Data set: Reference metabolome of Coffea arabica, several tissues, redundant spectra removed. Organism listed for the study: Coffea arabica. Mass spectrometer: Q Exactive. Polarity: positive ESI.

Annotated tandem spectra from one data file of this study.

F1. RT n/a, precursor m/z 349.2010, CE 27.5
[91.0549,1080][C7H7+]  [105.0704,880][C8H9+]  [117.0702,1200][C9H9+]  [119.0860,930][C9H11+]  [131.0857,880][C10H11+]  [159.1170,950][C12H15+]  [199.1483,780][C15H19+]  [295.1694,1210][C20H23O2+ loss of 3 H2O]  [331.1904,9999][C20H27O4+ loss of H2O]  [349.2009,1290][C20H29O5+ (precursor)]
Assignment: C20H29O5+; most likely C20H28O5 as [M+H]+. No structure assigned.

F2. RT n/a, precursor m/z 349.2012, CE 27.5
[91.0548,1670][C7H7+]  [93.0704,1319][C7H9+]  [107.0860,1639][C8H11+]  [119.0859,1739][C9H11+]  [131.0858,1280][C10H11+]  [157.1013,1850][C12H13+]  [296.1773,1260][C20H24O2+•]  [301.1799,2040][C19H25O3+ loss of CH4O2]  [332.1980,2440][C20H28O4+•]  [349.2009,9999][C20H29O5+ (precursor)]
Assignment: Composition C20H29O5+; not identified further.

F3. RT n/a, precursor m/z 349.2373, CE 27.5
[67.0551,7939][C5H7+]  [79.0550,8730][C6H7+]  [81.0706,9999][C6H9+]  [91.0549,9721][C7H7+]  [93.0705,8520][C7H9+]  [95.0861,6948][C7H11+]  [105.0704,9560][C8H9+]  [219.1746,8339][C15H23O+]  [275.2006,7519][C18H27O2+ loss of C3H6O2]  [349.2371,8261][C21H33O4+ (precursor)]
Assignment: Composition C21H33O4+; not identified further.

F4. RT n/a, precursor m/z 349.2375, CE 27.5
[81.0706,2370][C6H9+]  [93.0704,1830][C7H9+]  [95.0861,1899][C7H11+]  [105.0704,2090][C8H9+]  [109.1016,3850][C8H13+]  [253.1954,2510][C19H25+ loss of C2H8O4]  [271.2058,9999][C19H27O+ loss of C2H6O3]  [289.2164,4880][C19H29O2+ loss of C2H4O2]  [317.2113,5087][C20H29O3+ loss of CH4O]  [349.2375,4231][C21H33O4+ (precursor)]
Assignment: Composition C21H33O4+; not identified further.

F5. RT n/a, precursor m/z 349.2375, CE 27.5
[67.0551,7861][C5H7+]  [69.0707,7109][C5H9+]  [79.0550,7299][C6H7+]  [81.0706,9081][C6H9+]  [91.0548,8490][C7H7+]  [93.0705,7089][C7H9+]  [105.0704,9999][C8H9+]  [133.1013,6479][C10H13+]  [275.2007,8627][C18H27O2+ loss of C3H6O2]  [349.2369,7958][C21H33O4+ (precursor)]
Assignment: Composition C21H33O4+; not identified further.
Ranked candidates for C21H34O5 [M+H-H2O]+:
- CCC=CCC1C(=O)C=CC1CCCCCCCC(=O)OCC(O)CO, p=0.38
- other, p=0.62

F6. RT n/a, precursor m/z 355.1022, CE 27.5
[89.0391,450][C7H5+]  [117.0338,690][C8H5O+]  [135.0442,1410][C8H7O2+]  [145.0285,1180][C9H5O2+]  [163.0390,9999][C9H7O3+]
Assignment: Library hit: Chlorogenic Acid; C16H18O9; [M+H]+; O=C(C=Cc1ccc(O)c(O)c1)OC1CC(O)(C(=O)O)CC(O)C1O. The isomer Cryptochlorogenic acid (O=C(C=Cc1ccc(O)c(O)c1)OC1C(O)CC(O)(C(=O)O)CC1O) fits about as well.

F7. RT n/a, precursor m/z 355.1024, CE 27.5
[89.0393,790][C7H5+]  [107.0499,290][C7H7O+]  [117.0339,1040][C8H5O+]  [135.0442,1810][C8H7O2+]  [145.0285,1240][C9H5O2+]  [163.0391,9999][C9H7O3+]
Assignment: Neutral formula C16H18O9 ([M+H]+); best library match Chlorogenic Acid, SMILES O=C(C=Cc1ccc(O)c(O)c1)OC1CC(O)(C(=O)O)CC(O)C1O. Could also be Cryptochlorogenic acid (O=C(C=Cc1ccc(O)c(O)c1)OC1C(O)CC(O)(C(=O)O)CC1O). Class: Organooxygen compounds.

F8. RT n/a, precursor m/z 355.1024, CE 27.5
[89.0391,620][C7H5+]  [117.0338,950][C8H5O+]  [135.0441,1700][C8H7O2+]  [145.0286,1350][C9H5O2+]  [163.0391,9999][C9H7O3+]  [205.0497,800]  [235.0600,890]  [259.0599,350]  [337.0914,380]  [355.1027,860][C16H19O9+ (precursor)]
Assignment: Chlorogenic Acid, C16H18O9, [M+H]+, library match (level 2). SMILES O=C(C=Cc1ccc(O)c(O)c1)OC1CC(O)(C(=O)O)CC(O)C1O Could also be Cryptochlorogenic acid (O=C(C=Cc1ccc(O)c(O)c1)OC1C(O)CC(O)(C(=O)O)CC1O). Belongs to Organooxygen compounds.

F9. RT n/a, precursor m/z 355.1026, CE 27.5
[89.0392,610][C7H5+]  [107.0496,210][C7H7O+]  [117.0339,950][C8H5O+]  [135.0442,1670][C8H7O2+]  [145.0286,1170][C9H5O2+]  [163.0391,9999][C9H7O3+]
Assignment: Chlorogenic Acid, C16H18O9, [M+H]+, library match (level 2). SMILES OC1(C(=O)O)CC(O)C(O)C(OC(=O)C=Cc2ccc(O)c(O)c2)C1 Alternative with the same formula: Cryptochlorogenic acid (O=C(C=Cc1ccc(O)c(O)c1)OC1C(O)CC(O)(C(=O)O)CC1O).

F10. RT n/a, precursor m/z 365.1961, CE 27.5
[70.0659,2340]  [91.0546,2610][C7H7+]  [93.0704,3239][C7H9+]  [105.0704,3969][C8H9+]  [107.0860,2480][C8H11+]  [131.0492,2600][C9H7O+]  [271.1692,3269][C18H23O2+ loss of C2H6O4]  [295.1694,2790]  [313.1799,8930]  [365.1950,9999][C20H29O6+ (precursor)]
Assignment: C20H29O6+ fits the precursor and fragments; [M+H]+ of C20H28O6. Structure not assigned.

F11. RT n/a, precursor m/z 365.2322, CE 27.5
[55.0552,2571][C4H7+]  [67.0551,3530][C5H7+]  [69.0707,3969][C5H9+]  [79.0550,3130][C6H7+]  [81.0706,2871][C6H9+]  [91.0549,2209][C7H7+]  [93.0705,2590][C7H9+]  [223.1328,3159][C13H19O3+]  [291.1956,9999][C18H27O3+ loss of C3H6O2]  [365.2325,8442][C21H33O5+ (precursor)]
Assignment: Composition C21H33O5+; not identified further.

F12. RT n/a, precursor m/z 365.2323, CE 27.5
[55.0551,2820][C4H7+]  [67.0551,3300][C5H7+]  [69.0707,3779][C5H9+]  [79.0550,2881][C6H7+]  [81.0706,2759][C6H9+]  [91.0549,1839][C7H7+]  [93.0704,2149][C7H9+]  [223.1328,3540][C13H19O3+]  [291.1954,9999][C18H27O3+ loss of C3H6O2]  [365.2319,6689][C21H33O5+ (precursor)]
Assignment: Composition C21H33O5+; not identified further.

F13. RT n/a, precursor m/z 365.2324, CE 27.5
[67.0551,9999][C5H7+]  [79.0550,7441][C6H7+]  [81.0706,9711][C6H9+]  [91.0549,9667][C7H7+]  [93.0705,7270][C7H9+]  [105.0704,7118][C8H9+]  [133.1014,9267][C10H13+]  [151.1120,5859][C10H15O+]  [285.1014,5341]  [365.2320,9218][C21H33O5+ (precursor)]
Assignment: Composition C21H33O5+; not identified further.

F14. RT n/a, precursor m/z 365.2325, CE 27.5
[55.0551,3510][C4H7+]  [67.0551,5029][C5H7+]  [69.0707,4089][C5H9+]  [79.0550,3759][C6H7+]  [81.0706,3789][C6H9+]  [91.0549,3191][C7H7+]  [93.0704,2990][C7H9+]  [223.1329,3139][C13H19O3+]  [291.1955,9999][C18H27O3+ loss of C3H6O2]  [365.2324,9027][C21H33O5+ (precursor)]
Assignment: Composition C21H33O5+; not identified further.

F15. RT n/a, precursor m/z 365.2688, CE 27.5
[57.0708,320][C4H9+]  [81.0706,210][C6H9+]  [123.0807,320][C8H11O+]  [151.0755,410][C9H11O2+]  [152.0833,600][C9H12O2+•]  [165.0913,890][C10H13O2+]  [194.1303,390][C12H18O2+•]  [263.2010,220][C17H27O2+]  [347.2587,1830][C22H35O3+ loss of H2O]  [365.2689,9999][C22H37O4+ (precursor)]
Assignment: Composition C22H37O4+; not identified further.

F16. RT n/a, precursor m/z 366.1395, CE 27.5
[84.0450,1550][C4H6NO+]  [85.0291,1110][C4H5O2+]  [96.0449,1560][C5H6NO+]  [98.0606,820][C5H8NO+]  [126.0552,2820][C6H8NO2+]  [138.0550,9999][C7H8NO2+]  [144.0656,2149][C6H10NO3+]  [168.0655,2500][C8H10NO3+]  [186.0762,2871][C8H12NO4+]  [204.0867,3569][C8H14NO5+]
Assignment: Composition C14H24NO10+; not identified further. Class: Organooxygen compounds.

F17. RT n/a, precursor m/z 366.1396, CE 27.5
[69.0343,780][C4H5O+]  [84.0451,2419][C4H6NO+]  [85.0291,1000][C4H5O2+]  [96.0449,1490][C5H6NO+]  [126.0552,3701][C6H8NO2+]  [138.0550,9999][C7H8NO2+]  [144.0656,1970][C6H10NO3+]  [168.0656,2629][C8H10NO3+]  [186.0762,2729][C8H12NO4+]  [204.0868,3679][C8H14NO5+]
Assignment: Composition C14H24NO10+; not identified further. Class: Organooxygen compounds.

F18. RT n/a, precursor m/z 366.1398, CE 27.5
[84.0451,2529][C4H6NO+]  [85.0291,860][C4H5O2+]  [96.0449,1390][C5H6NO+]  [98.0606,910][C5H8NO+]  [126.0552,3379][C6H8NO2+]  [138.0551,9999][C7H8NO2+]  [144.0656,2090][C6H10NO3+]  [168.0657,2680][C8H10NO3+]  [186.0763,2890][C8H12NO4+]  [204.0868,3620][C8H14NO5+]
Assignment: Composition C14H24NO10+; not identified further. Class: Organooxygen compounds.

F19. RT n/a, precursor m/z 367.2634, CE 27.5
[91.0549,5229][C7H7+]  [93.0705,6850][C7H9+]  [95.0861,5390][C7H11+]  [105.0704,8549][C8H9+]  [107.0860,5180][C8H11+]  [119.0859,9999][C9H11+]  [121.1015,5620][C9H13+]  [131.0858,6118][C10H11+]  [133.1014,5927][C10H13+]  [145.1014,6640][C11H13+]
Assignment: Composition C25H35O2+; not identified further. Class: Prenol lipids.

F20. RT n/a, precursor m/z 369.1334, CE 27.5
[123.0443,1440][C7H7O2+]  [139.0391,9999][C7H7O3+]  [161.0600,1140][C10H9O2+]  [163.0392,3049][C9H7O3+]  [189.0912,1040][C12H13O2+]  [201.0912,1760][C13H13O2+]  [207.0652,1540][C11H11O4+]  [219.1017,2700][C13H15O3+]  [351.1233,1340][C21H19O5+ loss of H2O]  [369.1338,1870][C21H21O6+ (precursor)]
Assignment: Composition C21H21O6+; not identified further.

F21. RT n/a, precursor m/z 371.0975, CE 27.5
[68.9979,570][C3HO2+]  [83.0499,220]  [111.0445,420][C6H7O2+]  [137.0235,9999][C7H5O3+]  [163.0390,650][C9H7O3+]  [179.0341,1180][C9H7O4+]  [197.0446,2080][C9H9O5+]  [217.0706,280]
Assignment: Composition C16H19O10+; not identified further.

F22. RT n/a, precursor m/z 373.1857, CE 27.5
[57.0344,1390][C3H5O+]  [67.0551,4660][C5H7+]  [69.0343,2900][C4H5O+]  [81.0342,3569][C5H5O+]  [97.0291,1540][C5H5O2+]  [109.1016,4809][C8H13+]  [127.0390,1510][C6H7O3+]  [137.0599,2209][C8H9O2+]  [173.1175,3039][C9H17O3+]  [373.1859,9999][C18H29O8+ (precursor)]
Assignment: Composition C18H29O8+; not identified further.

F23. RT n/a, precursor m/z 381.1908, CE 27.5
[105.0703,3130][C8H9+]  [161.0598,4628][C10H9O2+]  [253.1593,2871][C18H21O+]  [281.1535,6830][C19H21O2+]  [299.1639,6337][C19H23O3+ loss of CH6O4]  [309.1489,4880][C20H21O3+ loss of H8O4]  [317.1746,3239][C19H25O4+ loss of CH2O2 + H2O]  [327.1592,9999][C20H23O4+ loss of 3 H2O]  [345.1697,7548][C20H25O5+ loss of 2 H2O]  [363.1805,7260][C20H27O6+ loss of H2O]
Assignment: C20H29O7+; most likely C20H28O7 as [M+H]+. No structure assigned. Class: Prenol lipids.

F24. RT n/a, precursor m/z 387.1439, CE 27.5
[79.0550,360]  [97.0654,2739][C6H9O+]  [111.0444,340]  [123.0443,1700][C7H7O2+]  [139.0391,9999][C7H7O3+]  [161.0596,340]  [163.0393,640][C9H7O3+]  [201.0912,1140][C13H13O2+]  [219.1017,3859][C13H15O3+]  [369.1336,670][C21H21O6+ loss of H2O]
Assignment: C21H23O7+; most likely C21H22O7 as [M+H]+. No structure assigned.

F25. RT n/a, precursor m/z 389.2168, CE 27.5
[85.0290,2220][C4H5O2+]  [95.0497,7719][C6H7O+]  [99.0445,2350][C5H7O2+]  [107.0861,1720][C8H11+]  [109.1016,4450][C8H13+]  [133.1013,7660][C10H13+]  [153.0910,3750][C9H13O2+]  [173.1326,3191][C13H17+]  [191.1431,4890][C13H19O+]  [209.1537,9999][C13H21O2+]
Assignment: C19H33O8+; most likely C19H32O8 as [M+H]+. No structure assigned.

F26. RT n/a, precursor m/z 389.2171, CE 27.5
[93.0704,2060][C7H9+]  [107.0860,3601][C8H11+]  [121.1014,2610][C9H13+]  [133.1011,2159][C10H13+]  [149.0963,5371][C10H13O+]  [151.1116,2159][C10H15O+]  [163.1486,2120][C12H19+]  [173.1331,2561][C13H17+]  [191.1432,6850][C13H19O+]  [209.1539,9999][C13H21O2+]
Assignment: C19H33O8+; most likely C19H32O8 as [M+H]+. No structure assigned. Class: Fatty Acyls.

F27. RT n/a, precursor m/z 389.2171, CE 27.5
[69.0343,1080][C4H5O+]  [107.0860,1660][C8H11+]  [121.1014,1310][C9H13+]  [125.0964,4970][C8H13O+]  [149.0963,6059][C10H13O+]  [151.1118,1420][C10H15O+]  [153.0911,1150][C9H13O2+]  [191.1431,2920][C13H19O+]  [209.1539,9999][C13H21O2+]  [227.1644,730][C13H23O3+]
Assignment: C19H33O8+; most likely C19H32O8 as [M+H]+. No structure assigned.

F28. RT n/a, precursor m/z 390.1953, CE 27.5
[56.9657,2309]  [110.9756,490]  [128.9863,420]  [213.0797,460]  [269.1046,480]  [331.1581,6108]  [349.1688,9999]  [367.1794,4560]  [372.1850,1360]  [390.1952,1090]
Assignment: Unassigned.

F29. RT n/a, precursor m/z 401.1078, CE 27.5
[69.0343,3635][C4H5O+]  [72.0816,9570]  [81.0342,3574][C5H5O+]  [85.0291,8298][C4H5O2+]  [87.0083,3757][C3H3O3+]  [97.0289,9999][C5H5O2+]  [121.0287,5514][C7H5O2+]  [127.0393,6301][C6H7O3+]  [145.0496,3997][C6H9O4+]  [153.0548,4785][C8H9O3+]
Assignment: C17H21O11+; most likely C17H20O11 as [M+H]+. No structure assigned.

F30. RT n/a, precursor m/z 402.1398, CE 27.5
[59.0500,390]  [69.0343,530][C4H5O+]  [81.0343,460][C5H5O+]  [85.0290,640][C4H5O2+]  [96.0450,9999][C5H6NO+]  [97.0290,680][C5H5O2+]  [127.0394,550][C6H7O3+]  [136.0759,1120][C8H10NO+]  [154.0864,8871][C8H12NO2+]  [402.1394,460][C17H24NO10+ (precursor)]
Assignment: Ion formula probably C17H24NO10+.
